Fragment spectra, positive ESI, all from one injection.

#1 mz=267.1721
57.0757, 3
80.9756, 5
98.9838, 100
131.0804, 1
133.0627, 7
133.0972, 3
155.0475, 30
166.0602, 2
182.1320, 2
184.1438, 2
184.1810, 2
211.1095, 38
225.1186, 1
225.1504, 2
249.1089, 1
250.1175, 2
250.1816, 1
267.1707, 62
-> Best structure, with high confidence: Tributyl phosphate, CCCCOP(=O)(OCCCC)OCCCC (C12H27O4P, [M+H]+). Class: Organic phosphoric acids and derivatives. Elutes at 1.1 min.
Assigned peaks: m/z 98.9838 H4O4P+ (C12H24 lost) | m/z 155.0475 C4H12O4P+ (C8H16 lost) | m/z 211.1095 C8H20O4P+ (C4H8 lost) | m/z 267.1707 precursor
Ranked candidates for C12H27O4P [M+H]+: Tributyl phosphate, CCCCOP(=O)(OCCCC)OCCCC 0.91 | something else 0.09

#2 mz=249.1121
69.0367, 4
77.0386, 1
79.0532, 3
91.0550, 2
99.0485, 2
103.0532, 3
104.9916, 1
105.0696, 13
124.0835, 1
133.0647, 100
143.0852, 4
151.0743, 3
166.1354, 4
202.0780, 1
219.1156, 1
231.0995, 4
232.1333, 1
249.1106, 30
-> The ion is C14H17O4+. Elutes at 1.2 min.
Assigned peaks: m/z 105.0696 C8H9+ (C6H8O4 lost) | m/z 133.0647 C9H9O+ (C5H8O3 lost) | m/z 143.0852 C11H11+ (C3H6O4 lost) | m/z 249.1106 precursor

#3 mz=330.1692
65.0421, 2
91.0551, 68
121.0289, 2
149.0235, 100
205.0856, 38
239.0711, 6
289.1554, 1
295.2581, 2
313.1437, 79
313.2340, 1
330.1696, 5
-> Benzyl butyl phthalate, CCCCOC(=O)c1ccccc1C(=O)OCc1ccccc1 or a close isomer (C19H20O4, [M+NH4]+). Class: Benzene and substituted derivatives. Elutes at 1.1 min.
Assigned peaks: m/z 91.0551 C7H7+ | m/z 149.0235 C8H5O3+ (C11H19NO lost) | m/z 205.0856 C12H13O3+ (C7H11NO lost) | m/z 313.1437 C19H21O4+ (NH3 lost) | m/z 330.1696 precursor
Ranked candidates for C19H20O4 [M+NH4]+: Benzyl butyl phthalate, CCCCOC(=O)c1ccccc1C(=O)OCc1ccccc1 0.99 | something else 0.01

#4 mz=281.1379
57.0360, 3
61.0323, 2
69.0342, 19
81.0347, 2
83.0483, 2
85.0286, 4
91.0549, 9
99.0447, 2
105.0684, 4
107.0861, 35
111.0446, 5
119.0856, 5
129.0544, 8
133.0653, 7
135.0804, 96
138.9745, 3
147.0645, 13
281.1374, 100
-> The ion is C15H21O5+. Elutes at 0.4 min.
Assigned peaks: m/z 69.0342 C4H5O+ | m/z 85.0286 C4H5O2+ (C11H16O3 lost) | m/z 91.0549 C7H7+ (C8H14O5 lost) | m/z 107.0861 C8H11+ (C7H10O5 lost) | m/z 111.0446 C6H7O2+ (C9H14O3 lost) | m/z 119.0856 C9H11+ (C6H10O5 lost) | m/z 129.0544 C6H9O3+ (C9H12O2 lost) | m/z 133.0653 C9H9O+ (C6H12O4 lost) | m/z 135.0804 C9H11O+ (C6H10O4 lost) | m/z 147.0645 C6H11O4+ (C9H10O lost) | m/z 281.1374 precursor
Ranked candidates for C15H22O6 [M+H-H2O]+: Cc1ccc(C2OC(CO)C(O)C(C(O)CO)O2)cc1C 0.27 | Cc1ccc(C2OCC(O)C(C(O)C(O)CO)O2)cc1C 0.09 | Cc1ccc(C2OCC(O)C(C(O)C(O)CO)O2)c(C)c1 0.07 | something else 0.57

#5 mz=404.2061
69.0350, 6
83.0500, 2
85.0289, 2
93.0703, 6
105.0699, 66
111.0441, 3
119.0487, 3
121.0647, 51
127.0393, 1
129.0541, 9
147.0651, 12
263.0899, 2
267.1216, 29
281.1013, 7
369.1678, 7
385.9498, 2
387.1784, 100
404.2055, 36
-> Likely formula C22H26O6 ([M+NH4]+, ion C22H30NO6+). Elutes at 0.5 min.
Assigned peaks: m/z 93.0703 C7H9+ | m/z 105.0699 C8H9+ | m/z 121.0647 C8H9O+ | m/z 129.0541 C6H9O3+ | m/z 147.0651 C6H11O4+ | m/z 267.1216 C14H19O5+ (C8H11NO lost) | m/z 281.1013 C14H17O6+ (C8H13N lost) | m/z 369.1678 C22H25O5+ (H2O + NH3 lost) | m/z 387.1784 C22H27O6+ (NH3 lost) | m/z 404.2055 precursor
Ranked candidates for C22H26O6 [M+NH4]+: Cc1ccc(C2OC3COC(c4ccc(C)cc4)OC3C(C(O)CO)O2)cc1 0.47 | Cc1cccc(C2OC3COC(c4cccc(C)c4)OC3C(C(O)CO)O2)c1 0.06 | Cc1ccccc1C1OC2COC(c3ccccc3C)OC2C(C(O)CO)O1 0.05 | Cc1ccc(C2OCC(C3OC(c4ccc(C)cc4)OC3C(O)CO)O2)cc1 0.04 | something else 0.38

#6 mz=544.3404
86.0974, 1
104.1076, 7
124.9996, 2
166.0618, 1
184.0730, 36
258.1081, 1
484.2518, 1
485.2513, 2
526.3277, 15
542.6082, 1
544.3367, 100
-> LPC 20:4, C28H50NO7P, [M+H]+; lysophosphatidylcholine by its class-specific fragments. Elutes at 1.2 min.
Assigned peaks: m/z 104.1076 C5H14NO+ | m/z 124.9996 C2H6O4P+ | m/z 184.0730 C5H15NO4P+ | m/z 526.3277 C28H49NO6P+ (H2O lost) | m/z 544.3367 precursor

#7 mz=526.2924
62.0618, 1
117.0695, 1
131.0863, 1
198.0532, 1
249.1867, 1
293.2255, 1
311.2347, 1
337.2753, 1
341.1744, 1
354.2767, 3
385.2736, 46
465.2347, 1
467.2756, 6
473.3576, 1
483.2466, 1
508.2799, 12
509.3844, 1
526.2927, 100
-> Level 3: LPE 22:6 | C27H44NO7P | [M+H]+. Elutes at 1.2 min.
Assigned peaks: m/z 385.2736 C25H37O3+ (C2H8NO4P lost) | m/z 508.2799 C27H43NO6P+ (H2O lost) | m/z 526.2927 precursor

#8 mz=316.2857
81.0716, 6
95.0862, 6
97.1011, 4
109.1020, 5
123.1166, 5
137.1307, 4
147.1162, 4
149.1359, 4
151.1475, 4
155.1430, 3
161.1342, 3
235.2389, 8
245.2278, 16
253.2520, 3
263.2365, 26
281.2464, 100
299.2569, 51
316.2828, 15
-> Likely formula C18H34O3 ([M+NH4]+, ion C18H38NO3+). Class: Fatty Acyls. Elutes at 1.1 min.
Assigned peaks: m/z 95.0862 C7H11+ | m/z 109.1020 C8H13+ | m/z 123.1166 C9H15+ (C9H23NO3 lost) | m/z 147.1162 C11H15+ (C7H23NO3 lost) | m/z 245.2278 C18H29+ (H9NO3 lost) | m/z 263.2365 C18H31O+ (2 H2O + NH3 lost) | m/z 281.2464 C18H33O2+ (H2O + NH3 lost) | m/z 299.2569 C18H35O3+ (NH3 lost) | m/z 316.2828 precursor
Ranked candidates for C18H34O3 [M+NH4]+: 10-Oxooctadecanoic acid, CCCCCCCCC(=O)CCCCCCCCC(=O)O 0.15 | 12-Oxooctadecanoic acid, CCCCCCC(=O)CCCCCCCCCCC(=O)O 0.15 | 5-Ketostearic acid, CCCCCCCCCCCCCC(=O)CCCC(=O)O 0.12 | 8-oxo-octadecanoic acid, CCCCCCCCCCC(=O)CCCCCCC(=O)O 0.08 | 9-Oxooctadecanoic acid, CCCCCCCCCC(=O)CCCCCCCC(=O)O 0.07 | something else 0.43

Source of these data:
Species: Homo sapiens
Study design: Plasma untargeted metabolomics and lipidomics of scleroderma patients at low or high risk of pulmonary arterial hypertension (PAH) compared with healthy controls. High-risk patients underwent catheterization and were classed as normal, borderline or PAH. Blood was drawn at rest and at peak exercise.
Run details: clinical group: healthy control; material: plasma; method: reversed-phase LC-MS, positive mode, QTOF; treatment: peak exercise
Project: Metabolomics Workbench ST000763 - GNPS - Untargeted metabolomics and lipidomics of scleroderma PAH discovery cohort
